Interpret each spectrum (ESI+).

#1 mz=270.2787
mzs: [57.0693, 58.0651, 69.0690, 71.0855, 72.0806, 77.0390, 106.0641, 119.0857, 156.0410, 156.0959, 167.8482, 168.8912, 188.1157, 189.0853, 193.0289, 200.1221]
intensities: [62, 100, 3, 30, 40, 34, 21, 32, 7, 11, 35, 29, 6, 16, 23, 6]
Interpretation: The ion is C17H36NO+. Elutes at 3.6 min.
Fragment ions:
- 72.0806 = C4H10N+
- 71.0855 = C5H11+
- 58.0651 = C3H8N+
- 57.0693 = C4H9+

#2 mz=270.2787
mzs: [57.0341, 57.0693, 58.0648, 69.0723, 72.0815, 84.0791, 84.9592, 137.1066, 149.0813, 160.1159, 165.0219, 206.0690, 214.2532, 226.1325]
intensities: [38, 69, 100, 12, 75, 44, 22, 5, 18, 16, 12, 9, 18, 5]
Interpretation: The ion is C17H36NO+. Elutes at 3.6 min.
Fragment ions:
- 214.2532 = C14H32N+ (C3H4O lost)
- 72.0815 = C4H10N+
- 58.0648 = C3H8N+
- 57.0693 = C4H9+
- 57.0341 = C3H5O+

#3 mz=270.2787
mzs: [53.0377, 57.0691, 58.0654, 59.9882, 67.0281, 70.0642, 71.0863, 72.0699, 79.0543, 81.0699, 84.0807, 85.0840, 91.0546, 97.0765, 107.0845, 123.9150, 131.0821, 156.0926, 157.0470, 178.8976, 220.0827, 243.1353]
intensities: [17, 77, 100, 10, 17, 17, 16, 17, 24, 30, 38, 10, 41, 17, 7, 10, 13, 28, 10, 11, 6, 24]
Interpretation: The ion is C17H36NO+. Elutes at 3.6 min.
Fragment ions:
- 107.0845 = C8H11+
- 84.0807 = C5H10N+
- 81.0699 = C6H9+
- 79.0543 = C6H7+
- 71.0863 = C5H11+
- 70.0642 = C4H8N+
- 58.0654 = C3H8N+
- 57.0691 = C4H9+
- 53.0377 = C4H5+

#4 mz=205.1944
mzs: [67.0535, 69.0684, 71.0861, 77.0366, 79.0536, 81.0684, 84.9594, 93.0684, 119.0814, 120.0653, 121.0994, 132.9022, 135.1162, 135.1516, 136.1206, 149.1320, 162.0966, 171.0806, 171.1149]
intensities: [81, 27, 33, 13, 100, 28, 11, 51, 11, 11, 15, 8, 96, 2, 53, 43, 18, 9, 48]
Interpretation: The ion is C15H25+. Elutes at 3.7 min.
Fragment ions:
- 149.1320 = C11H17+ (C4H8 lost)
- 135.1162 = C10H15+ (C5H10 lost)
- 79.0536 = C6H7+
- 71.0861 = C5H11+
- 67.0535 = C5H7+

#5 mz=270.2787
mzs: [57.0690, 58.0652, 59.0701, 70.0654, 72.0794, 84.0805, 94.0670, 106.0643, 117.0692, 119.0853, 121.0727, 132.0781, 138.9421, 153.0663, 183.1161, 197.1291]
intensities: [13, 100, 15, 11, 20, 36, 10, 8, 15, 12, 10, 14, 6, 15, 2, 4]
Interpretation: The ion is C17H36NO+. Elutes at 3.7 min.
Fragment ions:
- 84.0805 = C5H10N+
- 70.0654 = C4H8N+
- 58.0652 = C3H8N+
- 57.0690 = C4H9+

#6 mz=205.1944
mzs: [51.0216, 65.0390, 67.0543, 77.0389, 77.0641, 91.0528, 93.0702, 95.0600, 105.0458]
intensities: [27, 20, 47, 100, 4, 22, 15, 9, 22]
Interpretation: The ion is C15H25+. Elutes at 3.7 min.
Fragment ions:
- 93.0702 = C7H9+
- 77.0389 = C6H5+
- 67.0543 = C5H7+
- 65.0390 = C5H5+

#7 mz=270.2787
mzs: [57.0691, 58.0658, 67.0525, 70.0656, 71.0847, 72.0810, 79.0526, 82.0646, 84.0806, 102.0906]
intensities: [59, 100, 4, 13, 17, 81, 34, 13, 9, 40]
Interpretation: The ion is C17H36NO+. Elutes at 3.8 min.
Fragment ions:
- 102.0906 = C5H12NO+
- 84.0806 = C5H10N+
- 82.0646 = C5H8N+
- 72.0810 = C4H10N+
- 71.0847 = C5H11+
- 70.0656 = C4H8N+
- 58.0658 = C3H8N+
- 57.0691 = C4H9+

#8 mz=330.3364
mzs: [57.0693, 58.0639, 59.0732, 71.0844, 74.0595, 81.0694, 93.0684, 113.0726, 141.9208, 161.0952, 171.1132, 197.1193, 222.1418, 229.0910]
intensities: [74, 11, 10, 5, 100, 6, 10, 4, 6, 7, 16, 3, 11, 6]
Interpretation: The ion is C20H44NO2+. Elutes at 3.8 min.
Fragment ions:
- 81.0694 = C6H9+
- 74.0595 = C3H8NO+
- 57.0693 = C4H9+

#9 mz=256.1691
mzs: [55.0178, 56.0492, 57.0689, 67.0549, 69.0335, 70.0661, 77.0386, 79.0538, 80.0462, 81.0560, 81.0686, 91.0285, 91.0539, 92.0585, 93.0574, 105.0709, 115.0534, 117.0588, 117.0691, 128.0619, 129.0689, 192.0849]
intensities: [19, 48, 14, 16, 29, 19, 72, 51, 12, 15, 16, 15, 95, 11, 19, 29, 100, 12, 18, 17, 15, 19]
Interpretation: Tentative composition C17H22NO+. Elutes at 3.9 min.
Fragment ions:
- 129.0689 = C10H9+
- 128.0619 = C10H8+•
- 117.0691 = C9H9+
- 115.0534 = C9H7+
- 91.0539 = C7H7+
- 79.0538 = C6H7+
- 77.0386 = C6H5+
- 70.0661 = C4H8N+
- 69.0335 = C4H5O+
- 67.0549 = C5H7+
- 57.0689 = C4H9+
- 56.0492 = C3H6N+
- 55.0178 = C3H3O+

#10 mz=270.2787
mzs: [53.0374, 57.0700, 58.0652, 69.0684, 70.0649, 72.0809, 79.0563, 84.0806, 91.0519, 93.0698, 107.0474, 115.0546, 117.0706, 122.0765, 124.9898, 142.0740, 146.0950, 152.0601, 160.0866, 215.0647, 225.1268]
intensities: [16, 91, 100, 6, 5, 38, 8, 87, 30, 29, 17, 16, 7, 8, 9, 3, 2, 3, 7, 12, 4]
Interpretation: The ion is C17H36NO+. Elutes at 3.9 min.
Fragment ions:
- 93.0698 = C7H9+
- 84.0806 = C5H10N+
- 72.0809 = C4H10N+
- 70.0649 = C4H8N+
- 58.0652 = C3H8N+
- 57.0700 = C4H9+

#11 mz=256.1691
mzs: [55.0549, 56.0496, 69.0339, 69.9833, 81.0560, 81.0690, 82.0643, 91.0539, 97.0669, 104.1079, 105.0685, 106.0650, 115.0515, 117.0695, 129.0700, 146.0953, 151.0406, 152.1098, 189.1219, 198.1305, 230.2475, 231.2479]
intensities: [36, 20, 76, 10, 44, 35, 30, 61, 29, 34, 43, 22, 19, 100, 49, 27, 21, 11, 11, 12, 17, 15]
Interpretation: The ion is C17H22NO+. Elutes at 3.9 min.
Fragment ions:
- 129.0700 = C10H9+
- 117.0695 = C9H9+
- 106.0650 = C7H8N+
- 104.1079 = C5H14NO+
- 91.0539 = C7H7+
- 82.0643 = C5H8N+
- 81.0690 = C6H9+
- 69.0339 = C4H5O+
- 56.0496 = C3H6N+
- 55.0549 = C4H7+

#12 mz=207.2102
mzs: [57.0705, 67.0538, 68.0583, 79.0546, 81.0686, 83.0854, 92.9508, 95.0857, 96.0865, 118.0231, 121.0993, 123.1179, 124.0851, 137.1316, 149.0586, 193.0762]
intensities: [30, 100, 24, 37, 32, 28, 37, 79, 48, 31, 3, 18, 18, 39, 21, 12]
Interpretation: The ion is C15H27+. Elutes at 4.2 min.
Fragment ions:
- 137.1316 = C10H17+ (C5H10 lost)
- 95.0857 = C7H11+
- 83.0854 = C6H11+
- 79.0546 = C6H7+
- 67.0538 = C5H7+
- 57.0705 = C4H9+
Chance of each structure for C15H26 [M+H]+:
- CC=C(C)C=CCC(C)CCC=C(C)C (0.07)
- Neoclovene-(I), dihydro-, CC1CCCC2(C)C3CC(C)(C)C2CC13 (0.06)
- other (0.87)

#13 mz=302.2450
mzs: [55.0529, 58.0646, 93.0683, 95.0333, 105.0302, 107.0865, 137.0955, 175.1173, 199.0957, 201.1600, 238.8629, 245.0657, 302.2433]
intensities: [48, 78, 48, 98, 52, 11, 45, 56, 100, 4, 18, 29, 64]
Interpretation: Unassigned. Elutes at 4.2 min.

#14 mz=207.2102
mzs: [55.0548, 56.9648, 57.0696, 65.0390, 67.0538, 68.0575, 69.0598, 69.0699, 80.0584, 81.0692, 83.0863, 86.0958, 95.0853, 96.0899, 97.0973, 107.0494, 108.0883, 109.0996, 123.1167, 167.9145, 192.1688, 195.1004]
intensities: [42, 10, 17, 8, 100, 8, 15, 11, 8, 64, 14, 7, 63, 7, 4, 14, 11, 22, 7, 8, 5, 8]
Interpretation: The ion is C15H27+. Elutes at 4.2 min.
Fragment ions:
- 123.1167 = C9H15+ (C6H12 lost)
- 95.0853 = C7H11+
- 83.0863 = C6H11+
- 81.0692 = C6H9+
- 69.0699 = C5H9+
- 67.0538 = C5H7+
- 65.0390 = C5H5+
- 57.0696 = C4H9+
- 55.0548 = C4H7+

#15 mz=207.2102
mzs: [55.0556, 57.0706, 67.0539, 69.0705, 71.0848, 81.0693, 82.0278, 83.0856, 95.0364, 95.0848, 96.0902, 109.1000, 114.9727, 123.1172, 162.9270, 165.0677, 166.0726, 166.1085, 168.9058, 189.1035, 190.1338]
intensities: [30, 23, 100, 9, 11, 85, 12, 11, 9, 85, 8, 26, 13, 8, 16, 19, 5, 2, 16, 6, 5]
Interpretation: The ion is C15H27+. Elutes at 4.2 min.
Fragment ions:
- 123.1172 = C9H15+ (C6H12 lost)
- 95.0848 = C7H11+
- 83.0856 = C6H11+
- 81.0693 = C6H9+
- 71.0848 = C5H11+
- 69.0705 = C5H9+
- 67.0539 = C5H7+
- 57.0706 = C4H9+

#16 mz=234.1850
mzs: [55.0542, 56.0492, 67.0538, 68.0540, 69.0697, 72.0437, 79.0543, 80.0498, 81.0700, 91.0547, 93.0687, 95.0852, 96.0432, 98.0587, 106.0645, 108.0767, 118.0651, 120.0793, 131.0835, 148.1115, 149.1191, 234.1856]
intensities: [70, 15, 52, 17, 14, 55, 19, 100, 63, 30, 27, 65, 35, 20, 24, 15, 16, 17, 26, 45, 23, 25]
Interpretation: C15H24NO+; most likely C15H23NO as [M+H]+. No structure assigned. Elutes at 4.2 min.
Fragment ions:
- 234.1856 = C15H24NO+ precursor
- 149.1191 = C10H15N+•
- 148.1115 = C10H14N+ (C5H10O lost)
- 118.0651 = C8H8N+
- 106.0645 = C7H8N+
- 95.0852 = C7H11+
- 91.0547 = C7H7+
- 81.0700 = C6H9+
- 80.0498 = C5H6N+
- 79.0543 = C6H7+
- 72.0437 = C3H6NO+
- 69.0697 = C5H9+
- 67.0538 = C5H7+
- 56.0492 = C3H6N+
- 55.0542 = C4H7+

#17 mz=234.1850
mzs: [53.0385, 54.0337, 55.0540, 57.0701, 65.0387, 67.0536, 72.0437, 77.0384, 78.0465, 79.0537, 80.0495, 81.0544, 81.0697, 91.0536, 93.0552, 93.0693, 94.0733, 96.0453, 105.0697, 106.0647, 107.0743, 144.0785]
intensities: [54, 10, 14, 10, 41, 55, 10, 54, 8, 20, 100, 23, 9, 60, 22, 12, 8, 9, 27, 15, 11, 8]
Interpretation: C15H24NO+; most likely C15H23NO as [M+H]+. No structure assigned. Elutes at 4.2 min.
Fragment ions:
- 106.0647 = C7H8N+
- 105.0697 = C8H9+
- 96.0453 = C5H6NO+
- 93.0693 = C7H9+
- 91.0536 = C7H7+
- 81.0697 = C6H9+
- 80.0495 = C5H6N+
- 79.0537 = C6H7+
- 77.0384 = C6H5+
- 72.0437 = C3H6NO+
- 67.0536 = C5H7+
- 65.0387 = C5H5+
- 57.0701 = C4H9+
- 55.0540 = C4H7+
- 54.0337 = C3H4N+
- 53.0385 = C4H5+

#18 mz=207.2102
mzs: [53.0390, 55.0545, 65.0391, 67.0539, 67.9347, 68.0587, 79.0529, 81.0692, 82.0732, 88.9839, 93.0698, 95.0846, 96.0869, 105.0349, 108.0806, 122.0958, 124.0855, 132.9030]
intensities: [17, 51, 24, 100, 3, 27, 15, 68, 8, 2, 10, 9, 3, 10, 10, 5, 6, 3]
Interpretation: The ion is C15H27+. Elutes at 4.3 min.
Fragment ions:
- 95.0846 = C7H11+
- 93.0698 = C7H9+
- 81.0692 = C6H9+
- 67.0539 = C5H7+
- 65.0391 = C5H5+
- 55.0545 = C4H7+
- 53.0390 = C4H5+

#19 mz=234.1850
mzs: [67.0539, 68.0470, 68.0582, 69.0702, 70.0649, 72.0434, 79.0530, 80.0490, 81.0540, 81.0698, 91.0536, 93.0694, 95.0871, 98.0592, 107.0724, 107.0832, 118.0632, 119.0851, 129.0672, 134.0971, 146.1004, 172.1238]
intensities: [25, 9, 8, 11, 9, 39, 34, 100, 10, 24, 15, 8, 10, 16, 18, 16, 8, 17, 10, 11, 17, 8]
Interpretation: The ion is C15H24NO+. Elutes at 4.3 min.
Fragment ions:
- 134.0971 = C9H12N+
- 119.0851 = C9H11+
- 107.0724 = C7H9N+•
- 98.0592 = C5H8NO+
- 93.0694 = C7H9+
- 91.0536 = C7H7+
- 81.0698 = C6H9+
- 80.0490 = C5H6N+
- 72.0434 = C3H6NO+
- 70.0649 = C4H8N+
- 69.0702 = C5H9+
- 67.0539 = C5H7+

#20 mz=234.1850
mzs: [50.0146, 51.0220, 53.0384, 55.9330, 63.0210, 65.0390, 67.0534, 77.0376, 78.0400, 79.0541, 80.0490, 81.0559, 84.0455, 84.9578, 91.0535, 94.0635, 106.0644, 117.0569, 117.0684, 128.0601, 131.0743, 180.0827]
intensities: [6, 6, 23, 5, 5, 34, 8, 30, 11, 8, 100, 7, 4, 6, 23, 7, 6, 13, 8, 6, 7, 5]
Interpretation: The ion is C15H24NO+. Elutes at 4.3 min.
Fragment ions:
- 117.0569 = C8H7N+•
- 106.0644 = C7H8N+
- 91.0535 = C7H7+
- 80.0490 = C5H6N+
- 79.0541 = C6H7+
- 77.0376 = C6H5+
- 67.0534 = C5H7+
- 65.0390 = C5H5+
- 53.0384 = C4H5+
- 51.0220 = C4H3+

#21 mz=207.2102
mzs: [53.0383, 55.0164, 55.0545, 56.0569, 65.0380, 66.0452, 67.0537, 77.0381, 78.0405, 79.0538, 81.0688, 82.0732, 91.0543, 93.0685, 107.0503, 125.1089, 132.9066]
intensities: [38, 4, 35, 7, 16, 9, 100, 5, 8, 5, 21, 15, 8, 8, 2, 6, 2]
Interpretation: The ion is C15H27+. Elutes at 4.3 min.
Fragment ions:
- 79.0538 = C6H7+
- 67.0537 = C5H7+
- 65.0380 = C5H5+
- 55.0545 = C4H7+
- 53.0383 = C4H5+

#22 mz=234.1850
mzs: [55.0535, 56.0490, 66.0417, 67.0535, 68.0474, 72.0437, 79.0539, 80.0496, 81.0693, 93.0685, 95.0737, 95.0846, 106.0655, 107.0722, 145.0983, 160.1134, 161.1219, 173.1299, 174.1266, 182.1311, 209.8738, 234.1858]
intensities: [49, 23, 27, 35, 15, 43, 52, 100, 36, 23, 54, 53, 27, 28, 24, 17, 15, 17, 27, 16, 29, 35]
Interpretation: The ion is C15H24NO+. Elutes at 4.3 min.
Fragment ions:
- 234.1858 = C15H24NO+ precursor
- 107.0722 = C7H9N+•
- 106.0655 = C7H8N+
- 95.0846 = C7H11+
- 81.0693 = C6H9+
- 80.0496 = C5H6N+
- 79.0539 = C6H7+
- 72.0437 = C3H6NO+
- 67.0535 = C5H7+
- 56.0490 = C3H6N+
- 55.0535 = C4H7+

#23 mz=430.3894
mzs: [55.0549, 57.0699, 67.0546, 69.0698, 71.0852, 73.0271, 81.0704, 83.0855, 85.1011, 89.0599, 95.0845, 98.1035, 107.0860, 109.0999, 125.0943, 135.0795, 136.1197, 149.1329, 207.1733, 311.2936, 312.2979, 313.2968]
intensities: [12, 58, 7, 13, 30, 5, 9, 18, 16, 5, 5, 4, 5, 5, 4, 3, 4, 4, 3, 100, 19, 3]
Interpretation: The ion is C25H52NO4+. Elutes at 4.3 min.
Fragment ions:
- 311.2936 = C20H39O2+
- 107.0860 = C8H11+
- 95.0845 = C7H11+
- 85.1011 = C6H13+
- 83.0855 = C6H11+
- 81.0704 = C6H9+
- 71.0852 = C5H11+
- 69.0698 = C5H9+
- 67.0546 = C5H7+
- 57.0699 = C4H9+
- 55.0549 = C4H7+
Chance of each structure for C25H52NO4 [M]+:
- bis(2-hydroxyethyl)-methyl-(2-octadecanoyloxyethyl)azanium, CCCCCCCCCCCCCCCCCC(=O)OCC[N+](C)(CCO)CCO (0.36)
- other (0.64)

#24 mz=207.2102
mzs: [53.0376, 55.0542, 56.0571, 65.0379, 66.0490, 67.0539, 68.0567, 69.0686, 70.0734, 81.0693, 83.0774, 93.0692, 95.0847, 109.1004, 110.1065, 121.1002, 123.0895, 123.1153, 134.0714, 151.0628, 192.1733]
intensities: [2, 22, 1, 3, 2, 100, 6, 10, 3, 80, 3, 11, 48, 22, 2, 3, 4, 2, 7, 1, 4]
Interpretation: The ion is C15H27+. Elutes at 4.3 min.
Fragment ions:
- 109.1004 = C8H13+ (C7H14 lost)
- 95.0847 = C7H11+
- 93.0692 = C7H9+
- 81.0693 = C6H9+
- 67.0539 = C5H7+
- 55.0542 = C4H7+

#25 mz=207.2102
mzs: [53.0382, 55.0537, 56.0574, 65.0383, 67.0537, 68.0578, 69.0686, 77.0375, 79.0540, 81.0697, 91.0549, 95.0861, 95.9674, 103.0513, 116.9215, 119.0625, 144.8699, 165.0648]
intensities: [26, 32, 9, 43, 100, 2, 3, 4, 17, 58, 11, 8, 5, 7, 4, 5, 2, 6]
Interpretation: The ion is C15H27+. Elutes at 4.3 min.
Fragment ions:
- 95.0861 = C7H11+
- 81.0697 = C6H9+
- 79.0540 = C6H7+
- 67.0537 = C5H7+
- 65.0383 = C5H5+
- 55.0537 = C4H7+
- 53.0382 = C4H5+

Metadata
Species: Tunicata
MS platform: 6545 Q-TOF LC/MS
Preparation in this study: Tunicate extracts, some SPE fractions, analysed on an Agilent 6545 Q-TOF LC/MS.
Material: tunicate
Method: Agilent 6545 Q-TOF LC/MS
Data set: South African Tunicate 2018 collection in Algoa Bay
